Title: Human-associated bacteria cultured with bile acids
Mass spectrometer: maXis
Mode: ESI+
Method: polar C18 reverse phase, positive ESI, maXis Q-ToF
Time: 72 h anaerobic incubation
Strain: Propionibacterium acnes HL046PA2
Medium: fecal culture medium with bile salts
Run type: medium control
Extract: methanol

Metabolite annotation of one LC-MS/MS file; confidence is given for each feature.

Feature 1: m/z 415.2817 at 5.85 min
133.1023:43
135.1164:52 C10H15+
147.1164:73 C11H15+
161.1325:38 C12H17+
215.1771:33
275.2016:57 C18H27O2+
357.2782:143
358.2821:54
413.2360:75
415.2812:1000 C24H40NaO4+ precursor
ID: ChenoDeoxyCholic acid, CC(CCC(=O)O)C1CCC2C3C(O)CC4CC(O)CCC4(C)C3CCC12C or a close isomer (C24H40O4, [M+Na]+). Likely class: Steroids and steroid derivatives. (p = 0.91).
Candidates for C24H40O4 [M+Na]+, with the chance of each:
- Deoxycholic acid, CC(CCC(=O)O)C1CCC2C3CCC4CC(O)CCC4(C)C3CC(O)C12C (0.30)
- ChenoDeoxyCholic acid, CC(CCC(=O)O)C1CCC2C3C(O)CC4CC(O)CCC4(C)C3CCC12C (0.06)
- CC(CCC(=O)O)C1CCC2C3CCC4CC(O)CCC4(C)C3C(O)CC12C (0.05)
- Hyodeoxycholic acid, CC(CCC(=O)O)C1CCC2C3CC(O)C4CC(O)CCC4(C)C3CCC12C (0.03)
- other (0.56)

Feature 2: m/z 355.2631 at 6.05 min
95.0857:1000 C7H11+
105.0701:750 C8H9+
107.0855:739 C8H11+
109.1018:722 C8H13+
133.1012:895 C10H13+
135.1171:836 C10H15+
147.1173:719 C11H15+
149.1333:813 C11H17+
161.1309:771
215.1792:703 C16H23+
ID: Composition C24H35O2+; not identified further. Likely class: Steroids and steroid derivatives. (p = 1.00)

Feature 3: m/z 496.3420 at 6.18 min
90.9762:459
104.1074:187 C5H14NO+
158.9660:345
163.0359:147
184.0730:1000 C5H15NO4P+
224.9215:118
226.9480:281
289.8423:113
311.0473:113
496.3468:161
ID: Level 3: LPC 16:0 | C24H50NO7P | [M+H]+.

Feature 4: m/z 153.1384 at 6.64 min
96.0799:87 C6H10N+ loss of C3H7N
98.0827:84
109.0769:51 C6H9N2+ loss of C3H8
123.0910:46 C7H11N2+ loss of C2H6
124.0972:37
125.1068:109 C7H13N2+ loss of C2H4
151.1313:60
153.1389:1000 C9H17N2+ precursor
ID: Composition C9H17N2+; not identified further. (p = 1.00)
